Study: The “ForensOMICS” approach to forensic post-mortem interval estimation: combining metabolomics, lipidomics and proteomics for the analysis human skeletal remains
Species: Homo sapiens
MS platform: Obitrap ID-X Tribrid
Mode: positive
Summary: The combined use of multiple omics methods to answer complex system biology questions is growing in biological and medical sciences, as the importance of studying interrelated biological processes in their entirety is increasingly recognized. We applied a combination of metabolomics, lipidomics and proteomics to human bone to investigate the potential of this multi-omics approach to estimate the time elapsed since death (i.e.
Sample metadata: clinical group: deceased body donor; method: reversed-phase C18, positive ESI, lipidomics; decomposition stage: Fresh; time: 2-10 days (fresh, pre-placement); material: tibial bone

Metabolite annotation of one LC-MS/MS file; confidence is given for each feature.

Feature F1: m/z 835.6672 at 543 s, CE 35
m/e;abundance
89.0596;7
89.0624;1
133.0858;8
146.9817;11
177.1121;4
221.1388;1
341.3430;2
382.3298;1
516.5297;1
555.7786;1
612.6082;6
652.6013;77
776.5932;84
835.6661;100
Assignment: Fragment formulas: 776.5932 C44H84NNaO6P+, 612.6082 C42H78NO+, 146.9817 C2H5NaO4P+. Lipid SM 42:2;O2 (C47H93N2O6P, [M+Na]+); chains and positions are not fixed. Estimated probability 0.92.

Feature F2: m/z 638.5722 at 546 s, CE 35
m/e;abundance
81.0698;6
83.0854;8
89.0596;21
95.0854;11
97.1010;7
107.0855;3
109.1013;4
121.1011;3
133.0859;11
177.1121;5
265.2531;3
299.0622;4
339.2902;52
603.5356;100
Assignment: Assigned ions: 603.5356 C39H71O4+, 339.2902 C21H39O3+, 95.0854 C7H11+. Tentative composition C39H76NO5+.

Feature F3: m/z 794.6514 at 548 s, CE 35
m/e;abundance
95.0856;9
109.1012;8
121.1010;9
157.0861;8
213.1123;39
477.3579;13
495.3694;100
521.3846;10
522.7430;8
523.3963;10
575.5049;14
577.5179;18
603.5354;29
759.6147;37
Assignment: C47H88NO8+; most likely C47H84O8 as [M+NH4]+. No structure assigned. Likely class: Glycerolipids. Estimated probability 0.95.

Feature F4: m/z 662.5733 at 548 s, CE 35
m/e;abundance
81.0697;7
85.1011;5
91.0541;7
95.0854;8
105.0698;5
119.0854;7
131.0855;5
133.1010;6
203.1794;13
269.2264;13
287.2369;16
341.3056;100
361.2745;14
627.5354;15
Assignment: Fragments: 341.3056 C21H41O3+, 287.2369 C20H31O+. [M+NH4]+ of DG 18:0_20:4, C41H72O5 (rule-based lipid annotation).

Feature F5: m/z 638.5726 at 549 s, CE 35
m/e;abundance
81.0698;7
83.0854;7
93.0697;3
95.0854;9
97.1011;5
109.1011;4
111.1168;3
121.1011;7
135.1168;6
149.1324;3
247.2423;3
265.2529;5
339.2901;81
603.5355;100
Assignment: Main product ions: 603.5355 C39H71O4+, 339.2901 C21H39O3+. diacylglycerol; DG 18:1_18:1; C39H72O5; [M+NH4]+.

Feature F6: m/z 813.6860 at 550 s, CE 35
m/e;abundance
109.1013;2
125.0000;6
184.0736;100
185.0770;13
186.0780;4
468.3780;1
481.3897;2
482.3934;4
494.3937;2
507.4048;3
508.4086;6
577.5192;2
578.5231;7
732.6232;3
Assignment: Peaks explained: 184.0736 C5H15NO4P+, 125.0000 C2H6O4P+. Lipid: SM 42:2;O2 (C47H93N2O6P, [M+H]+). Sum composition; the individual chains are not resolved.

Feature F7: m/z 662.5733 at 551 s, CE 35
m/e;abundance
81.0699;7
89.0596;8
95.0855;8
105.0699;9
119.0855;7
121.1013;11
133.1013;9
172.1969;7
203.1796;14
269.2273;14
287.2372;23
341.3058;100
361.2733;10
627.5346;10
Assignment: Fragment formulas: 341.3058 C21H41O3+, 287.2372 C20H31O+, 269.2273 C20H29+. Head-group and chain ions give diacylglycerol: DG 18:0_20:4, C41H72O5, [M+NH4]+. Double-bond positions are not determined.

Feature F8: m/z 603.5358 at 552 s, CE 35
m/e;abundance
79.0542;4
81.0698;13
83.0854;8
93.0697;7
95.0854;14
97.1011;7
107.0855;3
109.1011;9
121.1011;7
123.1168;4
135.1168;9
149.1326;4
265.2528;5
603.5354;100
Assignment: Peaks explained: 95.0854 C7H11+, 81.0698 C6H9+. The ion is C39H71O4+. Estimated probability 0.96.

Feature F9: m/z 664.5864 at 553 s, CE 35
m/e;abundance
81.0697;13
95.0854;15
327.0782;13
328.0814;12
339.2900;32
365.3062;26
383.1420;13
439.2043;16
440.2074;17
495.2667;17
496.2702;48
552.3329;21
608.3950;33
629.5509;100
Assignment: Peaks explained: 629.5509 C41H73O4+, 365.3062 C23H41O3+, 339.2900 C21H39O3+. C41H78NO5+; most likely C41H74O5 as [M+NH4]+. No structure assigned. Likely class: Glycerolipids. Estimated probability 0.97.

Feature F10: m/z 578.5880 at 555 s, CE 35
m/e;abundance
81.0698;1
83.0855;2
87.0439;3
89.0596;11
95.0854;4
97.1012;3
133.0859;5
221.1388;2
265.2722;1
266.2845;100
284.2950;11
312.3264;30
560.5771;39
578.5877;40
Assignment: Peaks explained: 560.5771 C38H74NO+, 312.3264 C20H42NO+, 284.2950 C18H38NO+, 266.2845 C18H36N+. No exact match. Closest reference: Cer 38:0;O2 ([M+H]+ 596.5976), shifted by -18.0106 (-H2O). Ion formula C38H76NO2+. The link is tentative.

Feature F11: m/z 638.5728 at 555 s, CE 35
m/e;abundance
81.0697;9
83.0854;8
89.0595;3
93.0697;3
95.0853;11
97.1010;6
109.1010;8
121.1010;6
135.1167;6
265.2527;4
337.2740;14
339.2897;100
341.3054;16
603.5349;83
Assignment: Peaks explained: 603.5349 C39H71O4+, 339.2897 C21H39O3+. Head-group and chain ions give diacylglycerol: DG 18:1_18:1, C39H72O5, [M+NH4]+. Double-bond positions are not determined.

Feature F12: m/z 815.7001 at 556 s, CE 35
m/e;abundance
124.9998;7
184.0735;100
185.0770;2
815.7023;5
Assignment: Assigned ions: 184.0735 C5H15NO4P+, 124.9998 C2H6O4P+. C47H96N2O6P+; most likely C47H95N2O6P as [M+H]+. No structure assigned. Estimated probability 0.95.

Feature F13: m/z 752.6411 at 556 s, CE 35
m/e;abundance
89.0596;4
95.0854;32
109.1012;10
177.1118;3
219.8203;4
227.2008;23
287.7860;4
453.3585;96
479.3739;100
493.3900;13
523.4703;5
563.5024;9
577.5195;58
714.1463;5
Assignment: Assigned ions: 577.5195 C37H69O4+, 493.3900 C30H53O5+, 479.3739 C29H51O5+, 453.3585 C27H49O5+, 227.2008 C14H27O2+, 95.0854 C7H11+. The ion is C45H86NO7+. Likely class: Glycerolipids. Estimated probability 0.98.

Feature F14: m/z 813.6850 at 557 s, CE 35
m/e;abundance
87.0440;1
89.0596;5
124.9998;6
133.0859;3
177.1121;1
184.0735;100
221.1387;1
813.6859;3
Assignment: Main product ions: 184.0735 C5H15NO4P+, 124.9998 C2H6O4P+. C47H94N2O6P+; most likely C47H93N2O6P as [M+H]+. No structure assigned. Estimated probability 0.91.

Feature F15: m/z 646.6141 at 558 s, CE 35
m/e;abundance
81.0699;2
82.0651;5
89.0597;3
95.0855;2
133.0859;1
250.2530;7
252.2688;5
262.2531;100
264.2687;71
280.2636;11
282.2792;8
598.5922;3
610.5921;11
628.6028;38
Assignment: Fragments are those of a ceramide. Mass fits Cer 42:3;O2, C42H79NO3, as [M+H]+. Sum composition; the individual chains are not resolved.

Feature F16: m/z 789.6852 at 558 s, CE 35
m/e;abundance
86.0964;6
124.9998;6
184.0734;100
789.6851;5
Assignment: Assigned ions: 184.0734 C5H15NO4P+, 124.9998 C2H6O4P+. C45H94N2O6P+; most likely C45H93N2O6P as [M+H]+. No structure assigned. Likely class: Sphingolipids. Estimated probability 0.97.

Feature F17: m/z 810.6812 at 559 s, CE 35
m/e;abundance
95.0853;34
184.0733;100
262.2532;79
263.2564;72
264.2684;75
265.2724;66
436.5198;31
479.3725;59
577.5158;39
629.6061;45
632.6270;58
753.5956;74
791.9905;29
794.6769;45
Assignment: Assigned ions: 629.6061 C39H81O5+, 479.3725 C29H51O5+, 264.2684 C18H34N+, 262.2532 C18H32N+. HexCer 42:2;O2, C48H91NO8, [M+H]+; hexosylceramide by its class-specific fragments. Only the total of carbons and double bonds is known.

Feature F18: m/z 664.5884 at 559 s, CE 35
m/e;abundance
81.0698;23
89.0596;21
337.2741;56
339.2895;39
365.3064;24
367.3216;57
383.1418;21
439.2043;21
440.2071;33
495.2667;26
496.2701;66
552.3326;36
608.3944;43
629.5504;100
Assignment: Main product ions: 629.5504 C41H73O4+, 367.3216 C23H43O3+. [M+NH4]+ of DG 38:3, C41H74O5 (rule-based lipid annotation). Sum composition; the individual chains are not resolved.

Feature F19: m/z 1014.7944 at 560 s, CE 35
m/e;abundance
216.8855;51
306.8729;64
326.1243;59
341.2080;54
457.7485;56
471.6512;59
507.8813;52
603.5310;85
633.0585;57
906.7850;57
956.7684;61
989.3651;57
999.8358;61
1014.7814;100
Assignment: Not annotated.

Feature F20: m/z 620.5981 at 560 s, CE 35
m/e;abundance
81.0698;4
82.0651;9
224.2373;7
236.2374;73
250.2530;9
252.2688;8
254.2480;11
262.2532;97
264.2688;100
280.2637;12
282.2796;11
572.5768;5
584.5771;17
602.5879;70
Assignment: Assigned ions: 602.5879 C40H76NO2+, 584.5771 C40H74NO+, 280.2637 C18H34NO+, 264.2688 C18H34N+, 262.2532 C18H32N+, 236.2374 C16H30N+. Lipid: Cer 40:2;O2 (C40H77NO3, [M+H]+).

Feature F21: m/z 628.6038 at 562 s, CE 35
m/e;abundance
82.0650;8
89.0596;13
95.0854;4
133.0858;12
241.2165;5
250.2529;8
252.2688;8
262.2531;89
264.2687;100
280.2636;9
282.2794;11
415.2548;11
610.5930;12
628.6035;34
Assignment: Fragment formulas: 610.5930 C42H76NO+, 282.2794 C18H36NO+, 264.2687 C18H34N+, 262.2531 C18H32N+. The ion is C42H78NO2+. Estimated probability 0.99.

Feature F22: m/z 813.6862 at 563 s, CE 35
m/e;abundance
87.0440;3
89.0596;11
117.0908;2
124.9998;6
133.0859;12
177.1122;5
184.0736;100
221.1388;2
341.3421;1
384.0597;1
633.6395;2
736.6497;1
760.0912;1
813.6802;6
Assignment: Peaks explained: 184.0736 C5H15NO4P+, 124.9998 C2H6O4P+. Lipid SM 42:2;O2 (C47H93N2O6P, [M+H]+); chains and positions are not fixed. Estimated probability 0.98.

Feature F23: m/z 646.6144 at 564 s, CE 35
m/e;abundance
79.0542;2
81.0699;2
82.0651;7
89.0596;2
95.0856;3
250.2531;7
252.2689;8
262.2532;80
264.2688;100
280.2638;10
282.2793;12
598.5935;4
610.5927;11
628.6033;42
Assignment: Fragment formulas: 264.2688 C18H34N+, 262.2532 C18H32N+. [M+H]+ of Cer 42:3;O2, C42H79NO3 (rule-based lipid annotation).

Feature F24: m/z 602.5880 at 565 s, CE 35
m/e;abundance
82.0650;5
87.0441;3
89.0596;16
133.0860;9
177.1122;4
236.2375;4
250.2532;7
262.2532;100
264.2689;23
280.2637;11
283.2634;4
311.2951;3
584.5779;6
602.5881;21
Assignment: Fragment formulas: 264.2689 C18H34N+, 262.2532 C18H32N+. The ion is C40H76NO2+. Estimated probability 0.97.

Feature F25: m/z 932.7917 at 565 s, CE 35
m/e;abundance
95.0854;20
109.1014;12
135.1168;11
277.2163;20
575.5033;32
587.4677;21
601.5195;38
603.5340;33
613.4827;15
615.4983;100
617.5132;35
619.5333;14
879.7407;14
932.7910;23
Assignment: Tentative composition C57H106NO8+.

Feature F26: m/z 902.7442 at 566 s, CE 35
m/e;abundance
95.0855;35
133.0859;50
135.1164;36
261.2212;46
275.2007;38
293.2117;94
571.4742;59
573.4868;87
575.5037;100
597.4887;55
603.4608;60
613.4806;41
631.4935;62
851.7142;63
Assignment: Assigned ions: 631.4935 C39H67O6+, 575.5037 C37H67O4+, 573.4868 C37H65O4+, 293.2117 C18H29O3+. C55H100NO8+; most likely C55H96O8 as [M+NH4]+. No structure assigned. Likely class: Glycerolipids. Estimated probability 0.91.

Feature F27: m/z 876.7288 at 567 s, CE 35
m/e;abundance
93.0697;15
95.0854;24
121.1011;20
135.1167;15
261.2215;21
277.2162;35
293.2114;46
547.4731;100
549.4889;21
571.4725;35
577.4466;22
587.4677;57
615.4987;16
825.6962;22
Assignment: Assigned ions: 587.4677 C37H63O5+, 547.4731 C35H63O4+. Tentative composition C53H98NO8+.

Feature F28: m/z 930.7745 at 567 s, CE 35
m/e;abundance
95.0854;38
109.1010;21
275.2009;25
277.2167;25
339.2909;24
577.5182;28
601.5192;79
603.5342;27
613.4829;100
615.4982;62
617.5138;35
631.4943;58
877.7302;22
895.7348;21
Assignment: Fragments: 613.4829 C39H65O5+, 601.5192 C39H69O4+. The ion is C57H104NO8+. Likely class: Glycerolipids. Estimated probability 0.95.

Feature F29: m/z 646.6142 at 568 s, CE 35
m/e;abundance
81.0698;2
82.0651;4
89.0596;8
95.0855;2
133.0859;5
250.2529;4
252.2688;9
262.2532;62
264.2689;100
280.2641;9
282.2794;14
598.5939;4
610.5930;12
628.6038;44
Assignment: Fragment formulas: 628.6038 C42H78NO2+, 282.2794 C18H36NO+, 264.2689 C18H34N+, 262.2532 C18H32N+. [M+H]+ of Cer 42:3;O2, C42H79NO3 (rule-based lipid annotation).

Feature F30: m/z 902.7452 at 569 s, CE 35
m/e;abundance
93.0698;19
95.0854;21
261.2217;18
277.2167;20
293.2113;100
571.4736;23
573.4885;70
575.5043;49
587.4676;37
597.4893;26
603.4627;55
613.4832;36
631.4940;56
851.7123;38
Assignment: Main product ions: 573.4885 C37H65O4+, 293.2113 C18H29O3+. C55H100NO8+; most likely C55H96O8 as [M+NH4]+. No structure assigned. Likely class: Glycerolipids. Estimated probability 0.95.

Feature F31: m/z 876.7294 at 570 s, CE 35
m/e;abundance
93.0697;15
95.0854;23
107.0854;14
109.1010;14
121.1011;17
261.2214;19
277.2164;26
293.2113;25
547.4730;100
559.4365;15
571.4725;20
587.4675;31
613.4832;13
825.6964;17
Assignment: Assigned ions: 587.4675 C37H63O5+, 547.4730 C35H63O4+, 293.2113 C18H29O3+, 277.2164 C18H29O2+. Tentative composition C53H98NO8+.

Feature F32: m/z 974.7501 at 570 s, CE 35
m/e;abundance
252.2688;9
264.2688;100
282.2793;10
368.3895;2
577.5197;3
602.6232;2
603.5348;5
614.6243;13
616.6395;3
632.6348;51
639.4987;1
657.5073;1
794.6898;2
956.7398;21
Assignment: Neutral losses: H2O (water) to 956.7398. Marker ions: 264.2688 d18:1 sphingoid base. C54H103NO13, seen as [M+H]+: Hex2Cer 18:1;O2/24:0.

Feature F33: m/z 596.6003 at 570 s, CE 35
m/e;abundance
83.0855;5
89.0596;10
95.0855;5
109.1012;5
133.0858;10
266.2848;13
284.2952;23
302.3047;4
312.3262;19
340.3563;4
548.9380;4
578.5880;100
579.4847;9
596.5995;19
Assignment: Peaks explained: 578.5880 C38H76NO2+, 312.3262 C20H42NO+, 284.2952 C18H38NO+. Tentative: Cer 38:0;O2 (C38H77NO3, [M+H]+). Only the total of carbons and double bonds is known. (ceramide)
